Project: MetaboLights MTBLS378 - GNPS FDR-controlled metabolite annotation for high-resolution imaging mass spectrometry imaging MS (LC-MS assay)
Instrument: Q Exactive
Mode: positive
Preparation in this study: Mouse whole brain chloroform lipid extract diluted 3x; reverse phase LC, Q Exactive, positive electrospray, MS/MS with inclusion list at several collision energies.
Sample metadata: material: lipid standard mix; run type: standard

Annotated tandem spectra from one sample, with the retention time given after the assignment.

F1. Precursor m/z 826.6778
808.6666=100 [C48H90NO8+ loss of H2O]  646.6138=35 [C42H80NO3+]  664.6195=7  104.1076=3  603.5306=3  628.6035=3
433.1643=2  723.5886=2  605.2445=2  71.0863=1
Interpretation: C48H92NO9+; most likely C48H91NO9 as [M+H]+. No structure assigned. (p = 0.96). It comes off at 1177 s.

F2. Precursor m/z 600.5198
383.3157=100 [C23H43O4+]  600.5175=78 [precursor]  439.3785=57 [C27H51O4+]  411.3472=18 [C25H47O4+]  71.0021=14  309.2789=2
583.5248=1  415.2542=1  198.1172=1  396.9164=1  273.0412=1  458.7509=1
156.1304=1
Interpretation: Level 3: TG 32:0 | C35H66O6 | [M+NH4]+. It comes off at 1147 s.

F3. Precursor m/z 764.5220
623.5038=100 [C41H67O4+]  764.5240=96 [precursor]  184.0735=21  579.5262=20  723.5440=6  623.4039=6
578.5164=4 [C36H68NO4+]  611.1260=4  240.9418=4  590.7838=4  621.0148=4  409.3720=4
190.7988=4  137.8236=3
Interpretation: Composition C43H75NO8P+; not identified further. (p = 1.00). It comes off at 1044 s.

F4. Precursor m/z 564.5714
564.5747=100 [precursor]  501.5041=17 [C35H65O+ loss of C2H9NO]  483.4923=11 [C35H63+ loss of C2H11NO2]  546.5612=4 [C37H72NO+ loss of H2O]  547.4744=1  304.3041=1
173.9018=1  154.9985=1
Interpretation: Formula only (level 4): ion C37H74NO2+; adduct uncertain. It comes off at 1116 s.

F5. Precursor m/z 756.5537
184.0736=100  667.4799=56  555.3553=46  369.1591=11  723.6102=10  611.4171=9
530.9770=8  681.5395=8  718.5031=7  236.7953=7  73.0640=7 [C4H9O+]  91.9340=6
179.2081=6  56.9281=6
Interpretation: phosphatidylcholine; PC 34:3; C42H78NO8P; [M+H]+. It comes off at 1004 s.

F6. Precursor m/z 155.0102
98.9847=100 [H4O4P+ loss of C3H4O]  155.0108=33 [precursor]  109.1018=14  67.0552=12  95.0863=10  81.0710=9
57.0345=9 [C3H5O+ loss of H3PO4]  137.1081=7  68.0715=5
Interpretation: Composition C3H8O5P+; not identified further. (p = 0.99). It comes off at 1026 s.
Candidates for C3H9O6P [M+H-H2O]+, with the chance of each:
- Glycerol 3-phosphate, O=P(O)(O)OCC(O)CO: 30%
- something else: 70%

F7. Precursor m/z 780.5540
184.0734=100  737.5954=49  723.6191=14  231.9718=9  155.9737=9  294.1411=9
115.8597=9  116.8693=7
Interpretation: Fragments are those of a phosphatidylcholine. Mass fits PC 36:5, C44H78NO8P, as [M+H]+. It comes off at 997 s.

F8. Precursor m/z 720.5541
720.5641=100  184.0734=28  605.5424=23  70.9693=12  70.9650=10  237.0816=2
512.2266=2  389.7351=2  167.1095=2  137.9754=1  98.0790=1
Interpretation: phosphatidylcholine; PC 31:0; C39H78NO8P; [M+H]+. It comes off at 1057 s.

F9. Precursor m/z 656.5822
621.5451=100 [C39H73O5+ loss of H2O + NH3]  355.2850=34 [C21H39O4+]  341.3047=26 [C21H41O3+]  639.5547=13 [C39H75O6+ loss of NH3]  639.3043=12  369.3599=4
465.5648=3  184.1950=3
Interpretation: Tentative composition C39H78NO6+. It comes off at 1107 s.

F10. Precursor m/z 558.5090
523.4720=100 [C33H63O4+ loss of H2O + NH3]  285.2418=39 [C17H33O3+]  313.2739=33 [C19H37O3+]  541.4044=7  272.1389=5  369.3526=4
356.6551=4  453.4268=4  135.1297=4  175.9388=3  74.0261=3  173.0996=3
Interpretation: Lipid: DG 14:0_16:0 (C33H64O5, [M+NH4]+). Branching and the place of the chain on the backbone are not determined. It comes off at 1133 s.

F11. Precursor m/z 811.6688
184.0735=100  796.5502=31  780.5485=15  767.4515=12  742.4589=12  674.4399=6
185.0771=5  104.1077=4 [C5H14NO+]  645.4395=4  795.5456=4  781.5490=3  797.5472=3
722.3853=3  522.0433=3
Interpretation: [M+H]+ of SM 42:3;O2, C47H91N2O6P (rule-based lipid annotation). It comes off at 1144 s.

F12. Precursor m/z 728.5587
390.2769=100 [C20H41NO4P+]  339.2893=83 [C21H39O3+]  587.5427=48 [C39H71O3+]  462.2995=21 [C23H45NO6P+]  184.0735=12  455.3323=11
523.4705=10 [C33H63O4+]  723.6978=10  510.0725=7  257.3237=6  408.2059=6  278.7292=6
59.0320=5  201.2542=5
Interpretation: Composition C41H79NO7P+; not identified further. Class: Glycerophospholipids. (p = 1.00). It comes off at 1131 s.

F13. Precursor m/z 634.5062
104.1075=100 [C5H14NO+]  531.4078=40  280.1184=21 [C14H18NO5+]  634.5084=16 [precursor]  392.2431=15 [C22H34NO5+]  71.0054=12
616.4946=7 [C38H66NO5+ loss of H2O]  71.0098=7  262.1080=6 [C14H16NO4+]  522.5129=2  86.0975=2  184.0747=2
504.3657=2  371.8943=2
Interpretation: Best formula C38H67NO6 as [M+H]+; not identified further. It comes off at 995 s.

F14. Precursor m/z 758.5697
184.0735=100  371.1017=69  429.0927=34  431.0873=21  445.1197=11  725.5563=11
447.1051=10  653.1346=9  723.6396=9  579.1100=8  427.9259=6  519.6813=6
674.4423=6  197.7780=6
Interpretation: Level 3: PC 34:2 | C42H80NO8P | [M+H]+. It comes off at 1047 s.

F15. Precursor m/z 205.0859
87.0447=100 [C4H7O2+]  149.0234=50 [C8H5O3+ loss of C4H8]  188.1651=5  59.9369=5  121.9751=4  65.0438=4
62.8876=4
Interpretation: Composition C12H13O3+; not identified further. May be an in-source fragment. (p = 0.98). It comes off at 1190 s.

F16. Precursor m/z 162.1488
162.1489=100 [precursor]  144.1381=55 [C8H18NO+ loss of H2O]  86.0971=24 [C5H12N+ loss of C3H8O2]  127.1122=12 [C8H15O+ loss of H2O + NH3]  126.1281=8 [C8H16N+ loss of 2 H2O]  72.9122=5
Interpretation: Composition C8H20NO2+; not identified further. (p = 0.99). It comes off at 1003 s.

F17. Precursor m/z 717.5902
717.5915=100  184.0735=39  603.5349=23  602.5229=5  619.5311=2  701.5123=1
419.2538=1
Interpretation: SM 35:1;O2, C40H81N2O6P, [M+H]+; sphingomyelin by its class-specific fragments. It comes off at 1071 s.
